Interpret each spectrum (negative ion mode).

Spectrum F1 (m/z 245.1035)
87.0090;100%[C3H3O3-] 245.1032;91%[C11H17O6- (precursor)] 215.1322;44% 59.0141;40%[C2H3O2-] 180.9895;31% 185.0820;28%[C9H13O4- (loss of C2H4O2)]
183.1029;27%[C10H15O3- (loss of CH2O3)] 100.9337;19% 57.0348;15%[C3H5O-] 143.0728;15%
Annotation: Composition C11H17O6-; not identified further. It comes off at 157 s. Energy setting: 28.

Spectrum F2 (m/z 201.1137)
201.1124;100%[C10H17O4- (precursor)] 87.0090;83%[C3H3O3-] 139.1132;49%[C9H15O- (loss of CH2O3)] 116.9288;48% 99.9261;32% 59.0141;22%[C2H3O2-]
113.0609;20%[C6H9O2- (loss of C4H8O2)] 183.1026;19%[C10H15O3- (loss of H2O)] 99.0453;15%[C5H7O2-] 157.0870;14%[C8H13O3- (loss of C2H4O)]
Annotation: Composition C10H17O4-; not identified further. It comes off at 158 s. Energy setting: 28.

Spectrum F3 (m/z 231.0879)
231.0874;100%[C10H15O6- (precursor)] 59.0141;45%[C2H3O2-] 187.9416;33% 116.9288;25% 87.0088;20%[C3H3O3-] 97.0301;19%[C5H5O2-]
73.0287;18%[C3H5O2-] 99.0452;18%[C5H7O2-] 215.1067;15% 100.9341;13%
Annotation: Composition C10H15O6-; not identified further. It comes off at 158 s. Energy setting: 28.

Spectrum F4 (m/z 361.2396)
361.2394;100%[C22H33O4- (precursor)] 87.0453;19%[C4H7O2-] 273.1863;11%[C18H25O2- (loss of C4H8O2)] 229.1964;8%[C17H25-] 343.2292;5%[C22H31O3- (loss of H2O)] 59.0141;5%[C2H3O2-]
57.0348;4%[C3H5O-] 281.2295;3% 85.0294;3%[C4H5O2-] 175.1496;2%[C13H19-]
Annotation: Lipid FA 22:5;O2 (C22H34O4, [M-H]-), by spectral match. It comes off at 160 s. Energy setting: 28.

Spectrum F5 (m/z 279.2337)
279.2332;100%[C18H31O2- (precursor)] 179.1081;29%[C11H15O2-] 261.1866;21% 59.0142;13%[C2H3O2-] 217.1964;12%[C16H25- (loss of C2H6O2)] 135.1183;8%[C10H15-]
189.1653;6%[C14H21- (loss of C4H10O2)] 113.0974;5%[C7H13O-] 163.1499;5%[C12H19-] 217.2672;4%
Annotation: C18H31O2-; most likely C18H32O2 as [M-H]-. No structure assigned. It comes off at 174 s. Energy setting: 28.

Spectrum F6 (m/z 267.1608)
223.1704;100%[C14H23O2- (loss of CO2)] 267.1601;37%[C15H23O4- (precursor)] 129.0925;31%[C7H13O2-] 154.0643;24%[C8H10O3-•] 217.2714;18% 141.9266;7%
Annotation: Composition C15H23O4-; not identified further. It comes off at 186 s. Energy setting: 28.

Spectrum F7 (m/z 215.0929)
215.0928;100%[C10H15O5- (precursor)] 171.1032;57%[C9H15O3- (loss of CO2)] 59.0141;40%[C2H3O2-] 125.0975;30%[C8H13O- (loss of C2H2O4)] 153.1285;22% 87.0090;20%[C3H3O3-]
57.0348;19%[C3H5O-] 153.0924;17%[C9H13O2- (loss of CH2O3)] 197.1189;17% 71.0130;15%[C3H3O2-]
Annotation: Composition C10H15O5-; not identified further. It comes off at 191 s. Energy setting: 28.

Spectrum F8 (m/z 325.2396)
325.2391;100%[C19H33O4- (precursor)] 281.2491;25%[C18H33O2- (loss of CO2)] 307.2288;16%[C19H31O3- (loss of H2O)] 263.2388;2%[C18H31O- (loss of CH2O3)] 279.2336;1%[C18H31O2- (loss of CH2O2)] 300.9519;1%
308.2326;1% 282.2518;1% 269.0012;1% 281.2184;1%
Annotation: Composition C19H33O4-; not identified further. It comes off at 193 s. Energy setting: 28.

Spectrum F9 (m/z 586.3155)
526.2945;100%[C27H45NO7P- (loss of C2H4O2)] 301.2181;86%[C20H29O2-] 257.2279;19%[C19H29-] 586.3135;10%[C29H49NO9P- (precursor)] 61.9881;9% 527.2975;9%
242.0799;8%[C7H17NO6P-] 112.9860;8% 59.0141;6%[C2H3O2-] 302.2202;6%
Annotation: [M+HCOO]- of LPC 20:5, C28H48NO7P (rule-based lipid annotation). It comes off at 195 s. Energy setting: 28.

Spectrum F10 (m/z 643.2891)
643.2878;100%[C31H48O12P- (precursor)] 112.9860;62% 152.9965;60%[C3H6O5P-] 100.9336;51% 158.9757;44% 61.9881;29%
115.9207;29% 241.0123;22%[C6H10O8P-] 59.0140;13%[C2H3O2-] 78.9587;12%[O3P-]
Annotation: Lipid: LPI 22:6 (C31H49O12P, [M-H]-). It comes off at 196 s. Energy setting: 28.

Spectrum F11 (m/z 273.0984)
59.0141;100%[C2H3O2-] 213.0775;94%[C10H13O5- (loss of C2H4O2)] 273.0983;86%[C12H17O7- (precursor)] 87.0089;55%[C3H3O3-] 57.0348;29%[C3H5O-] 169.0875;27%[C9H13O3-]
158.9784;26% 99.0456;22%[C5H7O2-] 113.0613;17%[C6H9O2-] 97.0666;15%[C6H9O-]
Annotation: Composition C12H17O7-; not identified further. It comes off at 199 s. Energy setting: 28.

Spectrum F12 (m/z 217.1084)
217.1075;100%[C10H17O5- (precursor)] 97.0660;35%[C6H9O-] 213.8437;33% 57.0347;33%[C3H5O-] 87.0089;25%[C3H3O3-] 73.0286;23%
101.0247;17%[C4H5O3-] 59.0141;14%[C2H3O2-] 120.9560;13% 113.0615;11%[C6H9O2-]
Annotation: Composition C10H17O5-; not identified further. It comes off at 201 s. Energy setting: 28.

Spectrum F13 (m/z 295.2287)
295.2286;100%[C18H31O3- (precursor)] 277.2177;7%[C18H29O2- (loss of H2O)] 169.1237;2%[C10H17O2-] 158.9778;2% 197.1187;1%[C11H17O3- (loss of C7H14)] 214.1775;1%
251.2381;1%[C17H31O- (loss of CO2)] 141.1287;1%[C9H17O-] 59.0141;1%[C2H3O2-] 100.9337;1%
Annotation: Composition C18H31O3-; not identified further. Class: Fatty Acyls. It comes off at 204 s. Energy setting: 28.

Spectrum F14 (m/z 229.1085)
229.1079;100%[C11H17O5- (precursor)] 59.0141;56%[C2H3O2-] 183.1756;41% 57.0349;30%[C3H5O-] 211.1339;28% 183.1390;25%
125.0977;24%[C8H13O-] 167.1446;22% 169.0873;22%[C9H13O3- (loss of C2H4O2)] 73.0289;21%[C3H5O2-]
Annotation: Composition C11H17O5-; not identified further. It comes off at 204 s. Energy setting: 28.

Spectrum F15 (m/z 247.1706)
247.1705;100%[C16H23O2- (precursor)] 190.1010;18%[C12H14O2-•] 205.1231;8%[C13H17O2- (loss of C3H6)] 232.1474;5%[C15H20O2-•] 77.9333;4%
Annotation: C16H23O2-; most likely C16H24O2 as [M-H]-. No structure assigned. It comes off at 206 s. Energy setting: 28.

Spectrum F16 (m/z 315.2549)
315.2546;100%[C18H35O4- (precursor)] 297.2445;7%[C18H33O3- (loss of H2O)] 313.2394;3% 59.0141;1% 141.1282;1%[C9H17O-] 127.1132;1%[C8H15O-]
171.1391;1%[C10H19O2-] 279.2333;1%[C18H31O2- (loss of 2 H2O)] 215.9121;1% 171.1029;1%[C9H15O3-]
Annotation: Formula C18H36O4, ion [M-H]-. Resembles 9,10-Dihydroxystearic acid (CCCCCCCCC(O)C(O)CCCCCCCC(=O)O) but not peak for peak; possibly an isomer. Shorthand FA 18:0;O2. Branching and double-bond position are not determined by this spectrum. It comes off at 208 s. Energy setting: 28.

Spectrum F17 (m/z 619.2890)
619.2892;100%[C29H48O12P- (precursor)] 152.9961;65%[C3H6O5P-] 303.2338;44%[C20H31O2-] 241.0120;23%[C6H10O8P-] 315.0495;14%[C9H16O10P-] 78.9587;13%[O3P-]
223.0015;8%[C6H8O7P-] 259.2434;4%[C19H31-] 304.2377;3% 112.9859;3%
Annotation: [M-H]- of LPI 20:4, C29H49O12P (rule-based lipid annotation). It comes off at 211 s. Energy setting: 28.

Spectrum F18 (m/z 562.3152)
277.2178;100%[C18H29O2-] 502.2951;66%[C25H45NO7P- (loss of C2H4O2)] 224.0695;10%[C7H15NO5P-] 562.3155;6%[C27H49NO9P- (precursor)] 503.3003;6% 278.2210;5%
78.9587;4% 242.0809;2% 61.9881;2% 168.0430;2%
Annotation: Lipid: LPC 18:3 (C26H48NO7P, [M+HCOO]-). It comes off at 217 s. Energy setting: 28.

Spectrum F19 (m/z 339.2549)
339.2540;100%[C20H35O4- (precursor)] 295.2648;15%[C19H35O2- (loss of CO2)] 321.2444;14%[C20H33O3- (loss of H2O)] 277.2538;8%[C19H33O- (loss of CH2O3)] 187.0979;7%[C9H15O4-] 297.2458;3%
59.0140;3%[C2H3O2-] 300.9571;3% 322.2489;2%
Annotation: C20H35O4-; most likely C20H36O4 as [M-H]-. No structure assigned. It comes off at 217 s. Energy setting: 28.

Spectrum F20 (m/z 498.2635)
498.2636;100%[C25H41NO7P- (precursor)] 301.2182;70%[C20H29O2-] 196.0384;24%[C5H11NO5P-] 257.2279;14%[C19H29-] 78.9587;12%[O3P-] 140.0123;8%[C2H7NO4P-]
214.0493;7%[C5H13NO6P-] 59.0142;6%[C2H3O2-] 302.2215;5% 112.9859;4%
Annotation: Fragments are those of a lysophosphatidylethanolamine. Mass fits LPE 20:5, C25H42NO7P, as [M-H]-. It comes off at 218 s. Energy setting: 28.

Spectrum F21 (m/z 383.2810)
383.2811;100%[C22H39O5- (precursor)] 365.2705;10%[C22H37O4- (loss of H2O)] 87.0089;9%[C3H3O3-] 321.2809;9%[C21H37O2- (loss of CH2O3)] 337.2756;9%[C21H37O3- (loss of CH2O2)] 347.2596;6%[C22H35O3- (loss of 2 H2O)]
297.2443;5%[C18H33O3- (loss of C4H6O2)] 339.2918;2%[C21H39O3- (loss of CO2)] 57.0348;1%[C3H5O-] 295.2639;1%[C19H35O2- (loss of C3H4O3)]
Annotation: Composition C22H39O5-; not identified further. Class: Fatty Acyls. It comes off at 220 s. Energy setting: 28.

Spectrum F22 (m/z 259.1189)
259.1184;100%[C12H19O6- (precursor)] 87.0089;95%[C3H3O3-] 59.0141;50%[C2H3O2-] 200.8594;26% 99.0456;22%[C5H7O2-] 57.0349;20%[C3H5O-]
214.8322;19% 116.9288;19% 99.9263;17% 97.0663;14%[C6H9O-]
Annotation: Composition C12H19O6-; not identified further. It comes off at 221 s. Energy setting: 28.

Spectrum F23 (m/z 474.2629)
277.2177;100%[C18H29O2-] 474.2635;52%[C23H41NO7P- (precursor)] 78.9587;10%[O3P-] 196.0387;10%[C5H11NO5P-] 429.3018;9% 278.2215;8%
112.9860;6% 214.0486;4% 61.9880;4% 269.0939;4%
Annotation: lysophosphatidylethanolamine; LPE 18:3; C23H42NO7P; [M-H]-. It comes off at 222 s. Energy setting: 28.

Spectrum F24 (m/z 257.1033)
257.1028;100%[C12H17O6- (precursor)] 153.0920;70%[C9H13O2-] 59.0140;68%[C2H3O2-] 87.0088;63%[C3H3O3-] 57.0347;44%[C3H5O-] 83.0499;38%[C5H7O-]
239.1659;31% 214.8565;29% 137.0610;29%[C8H9O2-] 197.0823;28%[C10H13O4- (loss of C2H4O2)]
Annotation: Composition C12H17O6-; not identified further. It comes off at 222 s. Energy setting: 28.

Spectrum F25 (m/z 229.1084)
229.1077;100%[C11H17O5- (precursor)] 59.0142;86%[C2H3O2-] 211.1348;36% 87.0087;30%[C3H3O3-] 169.0871;29%[C9H13O3- (loss of C2H4O2)] 171.1024;27%[C9H15O3- (loss of C2H2O2)]
167.1443;27% 183.1389;24% 57.0347;16%[C3H5O-] 95.0500;16%[C6H7O-]
Annotation: Composition C11H17O5-; not identified further. It comes off at 225 s. Energy setting: 28.

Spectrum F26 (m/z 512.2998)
227.2021;100%[C14H27O2-] 452.2789;63%[C21H43NO7P- (loss of C2H4O2)] 224.0696;9%[C7H15NO5P-] 512.2979;7%[C23H47NO9P- (precursor)] 228.2057;4% 212.9278;4%
453.2825;4% 61.9881;3% 78.9585;3% 300.9869;2%
Annotation: Fragments are those of a lysophosphatidylcholine. Mass fits LPC 14:0, C22H46NO7P, as [M+HCOO]-. It comes off at 226 s. Energy setting: 28.

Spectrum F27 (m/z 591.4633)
295.2286;100%[C18H31O3-] 61.9882;17% 112.9858;16% 100.9340;15% 277.2169;11%[C18H29O2-] 158.9753;11%
195.1383;10% 213.9211;9% 115.9208;7% 68.9949;6%
Annotation: Composition C36H63O6-; not identified further. It comes off at 227 s. Energy setting: 28.

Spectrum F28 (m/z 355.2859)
297.2443;100%[C18H33O3- (loss of C3H6O)] 355.2869;60%[C21H39O4- (precursor)] 337.2759;38%[C21H37O3- (loss of H2O)] 73.0288;11%[C3H5O2-] 57.0348;8%[C3H5O-] 319.2277;7%
298.2481;5% 59.0141;4% 338.2788;3% 300.9865;2%
Annotation: Composition C21H39O4-; not identified further. It comes off at 232 s. Energy setting: 28.

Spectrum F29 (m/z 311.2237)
293.2129;100%[C18H29O3- (loss of H2O)] 311.2237;28%[C18H31O4- (precursor)] 113.0977;13%[C7H13O-] 185.1182;8%[C10H17O3-] 269.2123;5%[C16H29O3- (loss of C2H2O)] 249.2227;5%[C17H29O- (loss of CH2O3)]
294.2172;5% 57.0348;5%[C3H5O-] 213.0340;4% 125.0977;3%
Annotation: C18H31O4-; most likely C18H32O4 as [M-H]-. No structure assigned. It comes off at 234 s. Energy setting: 28.

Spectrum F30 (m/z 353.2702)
353.2698;100%[C21H37O4- (precursor)] 311.2599;46%[C19H35O3- (loss of C2H2O)] 281.2127;22%[C17H29O3- (loss of C4H8O)] 237.2225;10%[C16H29O-] 299.2228;7%[C17H31O4- (loss of C4H6)] 96.9602;4%
335.2598;4%[C21H35O3- (loss of H2O)] 212.9743;4% 307.2642;4%[C20H35O2- (loss of CH2O2)] 57.0347;3%[C3H5O-]
Annotation: Composition C21H37O4-; not identified further. It comes off at 237 s. Energy setting: 28.

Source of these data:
Species: Mus musculus
Instrument: Thermo Q Exactive HF hybrid Orbitrap
Study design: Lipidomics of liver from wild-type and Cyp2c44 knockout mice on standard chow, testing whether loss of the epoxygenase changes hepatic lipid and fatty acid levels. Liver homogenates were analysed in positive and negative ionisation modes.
Material: liver
Medium: standard chow diet
Study: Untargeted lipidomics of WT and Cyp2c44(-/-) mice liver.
